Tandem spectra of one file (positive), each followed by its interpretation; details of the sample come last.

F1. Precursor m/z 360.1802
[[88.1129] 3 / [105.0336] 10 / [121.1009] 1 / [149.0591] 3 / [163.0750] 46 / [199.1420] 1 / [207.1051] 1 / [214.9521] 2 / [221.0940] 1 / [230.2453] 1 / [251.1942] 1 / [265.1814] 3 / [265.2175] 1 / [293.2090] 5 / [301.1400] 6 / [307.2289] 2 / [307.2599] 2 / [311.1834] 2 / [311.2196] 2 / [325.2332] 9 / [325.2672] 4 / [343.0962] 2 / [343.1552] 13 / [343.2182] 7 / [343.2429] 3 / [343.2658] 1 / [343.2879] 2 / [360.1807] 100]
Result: The ion is C20H26NO5+. Confidence 0.97. tR 0.7 min.
Assigned peaks: 88.1129 C5H14N+ | 105.0336 C7H5O+ | 149.0591 C9H9O2+ | 163.0750 C10H11O2+ | 343.1552 C20H23O5+ | 360.1807 C20H26NO5+ precursor

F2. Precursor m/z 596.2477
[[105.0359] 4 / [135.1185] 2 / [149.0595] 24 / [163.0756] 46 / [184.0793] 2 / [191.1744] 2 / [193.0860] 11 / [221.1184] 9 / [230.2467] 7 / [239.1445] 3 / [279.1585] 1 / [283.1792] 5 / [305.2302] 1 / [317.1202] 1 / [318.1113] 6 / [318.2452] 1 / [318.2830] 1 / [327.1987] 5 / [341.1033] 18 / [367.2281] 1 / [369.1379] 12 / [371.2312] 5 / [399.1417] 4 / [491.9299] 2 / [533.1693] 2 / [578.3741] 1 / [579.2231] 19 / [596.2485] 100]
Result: The ion is C32H38NO10+. Confidence 0.93. tR 0.8 min.
Assigned peaks: 149.0595 C9H9O2+ | 163.0756 C10H11O2+ | 193.0860 C11H13O3+ | 221.1184 C16H15N+• | 283.1792 C15H25NO4+• | 318.1113 C20H16NO3+ | 369.1379 C24H19NO3+• | 399.1417 C22H23O7+ | 579.2231 C32H35O10+ | 596.2485 C32H38NO10+ precursor

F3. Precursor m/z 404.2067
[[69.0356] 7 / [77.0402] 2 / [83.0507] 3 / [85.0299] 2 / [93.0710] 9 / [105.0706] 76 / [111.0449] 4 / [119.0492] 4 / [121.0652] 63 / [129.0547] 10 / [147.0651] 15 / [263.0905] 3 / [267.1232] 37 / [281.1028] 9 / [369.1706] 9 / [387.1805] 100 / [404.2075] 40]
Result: Likely formula C22H26O6 ([M+NH4]+, ion C22H30NO6+). Confidence 0.99. tR 0.5 min.
Assigned peaks: 105.0706 C8H9+ | 119.0492 C8H7O+ | 121.0652 C8H9O+ | 129.0547 C6H9O3+ | 147.0651 C6H11O4+ | 267.1232 C14H19O5+ | 281.1028 C14H17O6+ | 369.1706 C22H25O5+ | 387.1805 C22H27O6+ | 404.2075 C22H30NO6+ precursor
Ranked candidates for C22H26O6 [M+NH4]+: Cc1ccc(C2OC3COC(c4ccc(C)cc4)OC3C(C(O)CO)O2)cc1, p=47% | Cc1cccc(C2OC3COC(c4cccc(C)c4)OC3C(C(O)CO)O2)c1, p=6% | Cc1ccccc1C1OC2COC(c3ccccc3C)OC2C(C(O)CO)O1, p=5% | Cc1ccc(C2OCC(C3OC(c4ccc(C)cc4)OC3C(O)CO)O2)cc1, p=4% | none of these, p=38%

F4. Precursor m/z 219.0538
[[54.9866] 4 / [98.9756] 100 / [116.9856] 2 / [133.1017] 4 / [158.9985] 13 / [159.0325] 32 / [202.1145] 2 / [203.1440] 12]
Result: No confident match or formula. tR 1.5 min.

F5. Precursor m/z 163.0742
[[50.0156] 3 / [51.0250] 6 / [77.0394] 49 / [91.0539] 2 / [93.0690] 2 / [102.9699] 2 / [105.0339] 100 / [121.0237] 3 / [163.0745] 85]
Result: The ion is C10H11O2+. Confidence 1.00. tR 0.5 min.
Assigned peaks: 77.0394 C6H5+ | 105.0339 C7H5O+ | 163.0745 C10H11O2+ precursor
Ranked candidates: Allyl benzoate, C=CCOC(=O)c1ccccc1 as [M+H]+, p=32% | Benzoylacetone, CC(=O)CC(=O)c1ccccc1 as [M+H]+, p=7% | cyclopropyl benzoate, O=C(OC1CC1)c1ccccc1 as [M+H]+, p=4% | 3-hydroxypropyl benzoate, O=C(OCCCO)c1ccccc1 as [M+H-H2O]+, p=3% | 2-hydroxypropyl benzoate, CC(O)COC(=O)c1ccccc1 as [M+H-H2O]+, p=3% | none of these, p=51%

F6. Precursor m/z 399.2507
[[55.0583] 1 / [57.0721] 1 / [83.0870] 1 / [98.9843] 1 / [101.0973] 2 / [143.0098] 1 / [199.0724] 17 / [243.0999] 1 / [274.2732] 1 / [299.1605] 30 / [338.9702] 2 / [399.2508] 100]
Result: [M+H]+, C18H39O7P, CCCCOCCOP(=O)(OCCOCCCC)OCCOCCCC, Tri(butoxyethyl)phosphate [level 2] The spectrum does not separate it from CCCCOC(C)OP(=O)(OC(C)OCCCC)OC(C)OCCCC. tR 1.1 min.
Assigned peaks: 98.9843 H4O4P+ | 143.0098 C2H8O5P+ | 199.0724 C6H16O5P+ | 243.0999 C8H20O6P+ | 299.1605 C12H28O6P+ | 399.2508 C18H40O7P+ precursor

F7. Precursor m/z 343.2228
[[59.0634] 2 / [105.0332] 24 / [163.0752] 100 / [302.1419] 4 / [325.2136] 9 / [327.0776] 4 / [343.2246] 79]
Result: Formula only (level 4): C17H30N2O5, [M+H]+. tR 0.8 min.
Assigned peaks: 105.0332 C7H5O+ | 163.0752 C10H11O2+ | 325.2136 C17H29N2O4+ | 343.2246 C17H31N2O5+ precursor

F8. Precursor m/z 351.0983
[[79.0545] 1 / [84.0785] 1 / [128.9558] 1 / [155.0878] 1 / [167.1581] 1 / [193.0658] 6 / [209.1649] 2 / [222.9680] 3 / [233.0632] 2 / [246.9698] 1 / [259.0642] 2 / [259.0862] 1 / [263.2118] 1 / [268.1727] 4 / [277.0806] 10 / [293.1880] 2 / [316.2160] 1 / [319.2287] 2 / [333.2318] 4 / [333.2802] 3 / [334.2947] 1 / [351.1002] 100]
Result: Unassigned. tR 1.0 min.

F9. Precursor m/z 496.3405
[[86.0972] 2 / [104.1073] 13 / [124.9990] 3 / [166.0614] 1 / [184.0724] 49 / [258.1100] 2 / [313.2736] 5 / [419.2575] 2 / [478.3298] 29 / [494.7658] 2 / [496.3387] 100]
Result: Lipid: LPC 16:0 (C24H50NO7P, [M+H]+). Branching and the place of the chain on the backbone are not determined. tR 1.5 min.
Assigned peaks: 86.0972 C5H12N+ | 104.1073 C5H14NO+ | 124.9990 C2H6O4P+ | 184.0724 C5H15NO4P+ | 313.2736 C19H37O3+ | 478.3298 C24H49NO6P+ | 496.3387 C24H51NO7P+ precursor

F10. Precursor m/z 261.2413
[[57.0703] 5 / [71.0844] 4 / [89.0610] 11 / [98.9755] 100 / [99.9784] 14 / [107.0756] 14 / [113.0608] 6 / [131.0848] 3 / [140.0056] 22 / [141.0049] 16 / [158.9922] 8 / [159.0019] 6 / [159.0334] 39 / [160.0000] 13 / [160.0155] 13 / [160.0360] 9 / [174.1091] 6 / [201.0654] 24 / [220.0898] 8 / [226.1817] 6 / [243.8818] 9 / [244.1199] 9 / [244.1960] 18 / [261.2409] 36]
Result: No confident match or formula. tR 1.6 min.

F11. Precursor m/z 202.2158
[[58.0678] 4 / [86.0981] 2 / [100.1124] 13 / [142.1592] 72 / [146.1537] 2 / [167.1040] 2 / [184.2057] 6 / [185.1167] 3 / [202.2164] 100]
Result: The ion is C12H28NO+. Confidence 1.00. tR 0.5 min.
Assigned peaks: 100.1124 C6H14N+ | 142.1592 C9H20N+ | 184.2057 C12H26N+ | 202.2164 C12H28NO+ precursor

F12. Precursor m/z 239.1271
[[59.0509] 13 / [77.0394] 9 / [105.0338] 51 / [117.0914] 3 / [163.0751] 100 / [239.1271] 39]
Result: Likely formula C13H18O4 ([M+H]+, ion C13H19O4+). Class: Benzene and substituted derivatives. Confidence 0.98. tR 0.5 min.
Assigned peaks: 77.0394 C6H5+ | 105.0338 C7H5O+ | 163.0751 C10H11O2+ | 239.1271 C13H19O4+ precursor
Ranked candidates for C13H18O4 [M+H]+: 1-(2-hydroxypropoxy)propan-2-yl benzoate, CC(O)COCC(C)OC(=O)c1ccccc1, p=30% | 3-(3-hydroxypropoxy)propyl benzoate, O=C(OCCCOCCCO)c1ccccc1, p=12% | 2-(2-hydroxypropoxy)propyl benzoate, CC(O)COC(C)COC(=O)c1ccccc1, p=6% | 1-(1-hydroxypropan-2-yloxy)propan-2-yl benzoate, CC(CO)OCC(C)OC(=O)c1ccccc1, p=6% | 2-(1-hydroxypropan-2-yloxy)propyl benzoate, CC(CO)OC(C)COC(=O)c1ccccc1, p=3% | none of these, p=43%

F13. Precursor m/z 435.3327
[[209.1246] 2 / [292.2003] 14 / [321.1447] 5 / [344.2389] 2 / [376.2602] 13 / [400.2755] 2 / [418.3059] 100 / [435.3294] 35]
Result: Formula C24H42N4O3 ([M+H]+), rings plus double bonds: 6. No structure assigned. tR 0.9 min.
Assigned peaks: 292.2003 C16H26N3O2+ | 376.2602 C21H34N3O3+ | 418.3059 C24H40N3O3+ | 435.3294 C24H43N4O3+ precursor

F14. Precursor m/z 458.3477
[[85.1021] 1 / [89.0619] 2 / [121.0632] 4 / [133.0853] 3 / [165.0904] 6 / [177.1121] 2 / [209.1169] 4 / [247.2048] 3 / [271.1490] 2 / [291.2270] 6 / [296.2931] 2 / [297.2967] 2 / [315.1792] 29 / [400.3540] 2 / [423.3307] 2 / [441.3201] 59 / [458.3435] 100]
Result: Likely formula C25H44O6 ([M+NH4]+, ion C25H48NO6+). Confidence 0.99. tR 1.5 min.
Assigned peaks: 165.0904 C10H13O2+ | 209.1169 C12H17O3+ | 247.2048 C17H27O+ | 315.1792 C16H27O6+ | 441.3201 C25H45O6+ | 458.3435 C25H48NO6+ precursor
Ranked candidates for C25H44O6 [M+NH4]+: CCCCCCC(C)(C)c1ccc(OCCOCCOCCOCCOCCO)cc1, p=50% | CCCCCCCCCc1ccc(OCCOCCOCCOCCOCCO)cc1, p=6% | CCC(C)CCC(CC)c1ccc(OCCOCCOCCOCCOCCO)cc1, p=4% | CCCCCC(C)(CC)c1ccc(OCCOCCOCCOCCOCCO)cc1, p=4% | none of these, p=36%

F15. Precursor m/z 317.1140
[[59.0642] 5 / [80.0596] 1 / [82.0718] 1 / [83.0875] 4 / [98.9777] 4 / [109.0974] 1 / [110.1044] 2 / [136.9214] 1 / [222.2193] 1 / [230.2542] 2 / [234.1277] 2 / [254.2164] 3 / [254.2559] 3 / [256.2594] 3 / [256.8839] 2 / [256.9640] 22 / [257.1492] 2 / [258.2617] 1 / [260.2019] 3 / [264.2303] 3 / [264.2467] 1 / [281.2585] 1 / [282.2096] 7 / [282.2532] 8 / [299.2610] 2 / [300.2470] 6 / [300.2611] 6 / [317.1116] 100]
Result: No annotation. tR 1.3 min.

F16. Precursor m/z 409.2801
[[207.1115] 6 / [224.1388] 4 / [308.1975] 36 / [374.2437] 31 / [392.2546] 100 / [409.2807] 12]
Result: Ion formula probably C21H37N4O4+. Confidence 0.89. tR 0.8 min.
Assigned peaks: 207.1115 C11H15N2O2+ | 224.1388 C11H18N3O2+ | 308.1975 C16H26N3O3+ | 374.2437 C21H32N3O3+ | 392.2546 C21H34N3O4+ | 409.2807 C21H37N4O4+ precursor

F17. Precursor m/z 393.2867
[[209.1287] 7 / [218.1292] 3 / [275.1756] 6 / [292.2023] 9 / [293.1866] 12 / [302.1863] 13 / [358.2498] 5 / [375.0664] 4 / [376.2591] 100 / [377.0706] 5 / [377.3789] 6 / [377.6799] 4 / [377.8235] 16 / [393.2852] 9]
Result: The ion is C21H37N4O3+. Class: Benzene and substituted derivatives. Confidence 0.97. tR 0.5 min.
Assigned peaks: 209.1287 C11H17N2O2+ | 275.1756 C16H23N2O2+ | 292.2023 C16H26N3O2+ | 293.1866 C16H25N2O3+ | 302.1863 C19H26O3+• | 358.2498 C21H32N3O2+ | 376.2591 C21H34N3O3+ | 393.2852 C21H37N4O3+ precursor

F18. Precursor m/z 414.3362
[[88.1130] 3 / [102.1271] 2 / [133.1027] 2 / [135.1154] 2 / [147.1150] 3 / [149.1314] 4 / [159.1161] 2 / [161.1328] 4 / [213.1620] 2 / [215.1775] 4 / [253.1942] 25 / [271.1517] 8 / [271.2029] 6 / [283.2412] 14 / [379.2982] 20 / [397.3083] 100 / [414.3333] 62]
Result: The ion is C27H44NO2+. Confidence 0.97. tR 1.4 min.
Assigned peaks: 253.1942 C19H25+ | 283.2412 C21H31+ | 379.2982 C27H39O+ | 397.3083 C27H41O2+ | 414.3333 C27H44NO2+ precursor

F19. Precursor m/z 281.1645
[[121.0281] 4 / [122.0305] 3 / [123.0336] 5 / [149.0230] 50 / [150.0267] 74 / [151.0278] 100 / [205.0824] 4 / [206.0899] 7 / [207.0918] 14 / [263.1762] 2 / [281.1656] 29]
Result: No annotation. tR 1.6 min.

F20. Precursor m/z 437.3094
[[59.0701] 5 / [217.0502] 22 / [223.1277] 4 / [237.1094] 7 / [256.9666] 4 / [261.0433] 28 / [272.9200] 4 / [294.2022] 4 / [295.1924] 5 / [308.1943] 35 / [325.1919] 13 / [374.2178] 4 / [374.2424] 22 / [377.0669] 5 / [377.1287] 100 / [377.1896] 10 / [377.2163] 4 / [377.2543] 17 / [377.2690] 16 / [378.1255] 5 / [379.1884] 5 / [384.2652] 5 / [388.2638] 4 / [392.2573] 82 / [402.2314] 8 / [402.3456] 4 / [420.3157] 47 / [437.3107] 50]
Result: Unknown. tR 0.9 min.

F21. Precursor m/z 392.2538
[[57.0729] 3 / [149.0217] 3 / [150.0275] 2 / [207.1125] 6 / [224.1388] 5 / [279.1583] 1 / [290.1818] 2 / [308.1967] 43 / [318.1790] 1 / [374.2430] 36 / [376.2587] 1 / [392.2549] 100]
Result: The ion is C21H34N3O4+. Confidence 1.00. tR 0.8 min.
Assigned peaks: 207.1125 C11H15N2O2+ | 224.1388 C11H18N3O2+ | 308.1967 C16H26N3O3+ | 374.2430 C21H32N3O3+ | 392.2549 C21H34N3O4+ precursor

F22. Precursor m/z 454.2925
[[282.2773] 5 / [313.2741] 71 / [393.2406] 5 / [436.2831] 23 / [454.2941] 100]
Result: Level 3: LPE 16:0 | C21H44NO7P | [M+H]+. Branching and the place of the chain on the backbone are not determined. tR 1.6 min.
Assigned peaks: 282.2773 C18H36NO+ | 313.2741 C19H37O3+ | 393.2406 C19H38O6P+ | 436.2831 C21H43NO6P+ | 454.2941 C21H45NO7P+ precursor

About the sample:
Source: Mus musculus
Genotype: RAGE knockout
Treatment: BSA (control)
Material: macrophages
Method: QTOF positive mode
Data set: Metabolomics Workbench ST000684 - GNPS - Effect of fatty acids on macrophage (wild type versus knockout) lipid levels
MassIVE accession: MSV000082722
